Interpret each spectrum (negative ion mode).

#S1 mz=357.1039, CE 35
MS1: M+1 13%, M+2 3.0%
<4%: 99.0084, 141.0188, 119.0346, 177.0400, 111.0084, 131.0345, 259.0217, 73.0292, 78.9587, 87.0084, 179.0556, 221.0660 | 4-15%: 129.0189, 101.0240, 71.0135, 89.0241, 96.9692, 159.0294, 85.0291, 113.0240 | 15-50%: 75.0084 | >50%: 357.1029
Putatively Lactobionic acid (C12H22O12, [M-H]-): O=C(O)C(O)C(O)C(OC1OC(CO)C(O)C(O)C1O)C(O)CO Stereochemistry is not determined. (Fatty Acyls). tR 9.0 min.

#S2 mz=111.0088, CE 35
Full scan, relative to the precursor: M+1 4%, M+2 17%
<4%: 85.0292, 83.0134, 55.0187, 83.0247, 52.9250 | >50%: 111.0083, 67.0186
Ion formula C5H3O3-; adduct and structure open. Possibly formed in the source. (p = 1.00). tR 9.2 min.

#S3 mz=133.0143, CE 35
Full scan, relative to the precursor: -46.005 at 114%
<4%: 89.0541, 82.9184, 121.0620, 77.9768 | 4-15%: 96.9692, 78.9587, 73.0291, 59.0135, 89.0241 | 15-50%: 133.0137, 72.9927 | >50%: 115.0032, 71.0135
Peaks explained: 115.0032 C4H3O4-, 72.9927 C2HO3-, 71.0135 C3H3O2-, 59.0135 C2H3O2-. Ion formula C4H5O5-; adduct and structure open. Possibly formed in the source. (p = 1.00). tR 9.1 min.

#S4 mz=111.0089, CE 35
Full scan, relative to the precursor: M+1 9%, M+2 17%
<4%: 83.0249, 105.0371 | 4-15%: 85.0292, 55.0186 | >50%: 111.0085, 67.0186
Ion formula C5H3O3-; adduct and structure open. Possibly formed in the source. (p = 1.00). tR 9.1 min.

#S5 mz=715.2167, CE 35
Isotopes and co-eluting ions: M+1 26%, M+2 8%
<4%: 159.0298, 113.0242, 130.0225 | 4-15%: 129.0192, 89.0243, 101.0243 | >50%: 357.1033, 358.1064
Ion formula C24H43O24-; adduct and structure open. (p = 0.96). tR 9.1 min.

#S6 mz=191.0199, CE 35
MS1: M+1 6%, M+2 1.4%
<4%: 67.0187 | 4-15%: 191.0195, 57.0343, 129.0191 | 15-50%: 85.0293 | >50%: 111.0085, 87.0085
Citric acid, C6H8O7, [M-H]-, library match (level 2). SMILES O=C(O)CC(O)(CC(=O)O)C(=O)O Regioisomers cannot be ruled out by MS2. Belongs to Carboxylic acids and derivatives. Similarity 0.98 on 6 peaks. tR 9.0 min.

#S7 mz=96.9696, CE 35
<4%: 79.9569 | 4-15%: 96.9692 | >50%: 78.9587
Ion formula H2O4P-; adduct and structure open. Possibly formed in the source. (p = 0.96). tR 9.2 min.

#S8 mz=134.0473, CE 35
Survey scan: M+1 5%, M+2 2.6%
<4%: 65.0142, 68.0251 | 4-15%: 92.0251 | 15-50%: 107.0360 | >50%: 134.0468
Adenine, Nc1nc[nH]c2ncnc1-2; C5H5N5, [M-H]-. No standard was run. (p = 0.95). tR 9.0 min.
Structure candidates for C5H5N5 [M-H]-, most likely first: Adenine, Nc1nc[nH]c2ncnc1-2: 95%; other: 5%

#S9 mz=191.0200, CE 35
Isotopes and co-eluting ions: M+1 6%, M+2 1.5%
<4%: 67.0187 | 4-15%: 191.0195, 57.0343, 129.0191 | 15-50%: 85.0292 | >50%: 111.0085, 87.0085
Main product ions: 111.0085 C5H3O3-, 87.0085 C3H3O3-. C6H8O7, seen as [M-H]-. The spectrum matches Citric acid, C(C(=O)O)C(O)(CC(=O)O)C(=O)O (MSI level 2). Belongs to Carboxylic acids and derivatives. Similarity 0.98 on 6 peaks. tR 9.1 min.

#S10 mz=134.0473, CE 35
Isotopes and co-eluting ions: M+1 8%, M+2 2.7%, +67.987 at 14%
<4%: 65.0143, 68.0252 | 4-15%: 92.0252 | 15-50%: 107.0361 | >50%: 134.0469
Neutral losses: CHN (hydrogen cyanide) to 107.0361. [M-H]-, C5H5N5, Nc1ncnc2[nH]cnc12, Adenine [level 2] Stereochemistry is not determined. Class: Organoheterocyclic compounds / Imidazopyrimidines. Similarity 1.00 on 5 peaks. tR 9.1 min.

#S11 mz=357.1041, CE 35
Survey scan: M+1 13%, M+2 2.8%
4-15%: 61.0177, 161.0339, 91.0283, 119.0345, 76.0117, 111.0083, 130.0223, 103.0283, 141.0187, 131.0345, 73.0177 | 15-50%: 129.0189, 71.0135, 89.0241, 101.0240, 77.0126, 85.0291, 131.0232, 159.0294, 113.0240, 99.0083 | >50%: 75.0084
Assigned ions: 129.0189 C5H5O4-, 75.0084 C2H3O3-. Ion formula C12H21O12-; adduct and structure open. Possibly formed in the source. (p = 1.00). tR 9.1 min.

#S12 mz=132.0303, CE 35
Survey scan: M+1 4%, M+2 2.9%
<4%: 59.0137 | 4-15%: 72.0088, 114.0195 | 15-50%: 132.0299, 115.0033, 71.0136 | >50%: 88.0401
Aspartic acid, NC(CC(=O)O)C(=O)O; C4H7NO4, [M-H]-. No standard was run. Likely class: Carboxylic acids and derivatives. (p = 0.97). tR 9.0 min.
Structure candidates for C4H7NO4 [M-H]-, most likely first: Aspartic acid, NC(CC(=O)O)C(=O)O: 97%; other: 3%

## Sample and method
Sample origin: Homo sapiens
MS platform: Thermo Orbitrap Fusion Lumos Tribrid
Clinical group: leukemia
Material: pre-infusion CD19 CAR-T cells
Method: HILIC negative mode
This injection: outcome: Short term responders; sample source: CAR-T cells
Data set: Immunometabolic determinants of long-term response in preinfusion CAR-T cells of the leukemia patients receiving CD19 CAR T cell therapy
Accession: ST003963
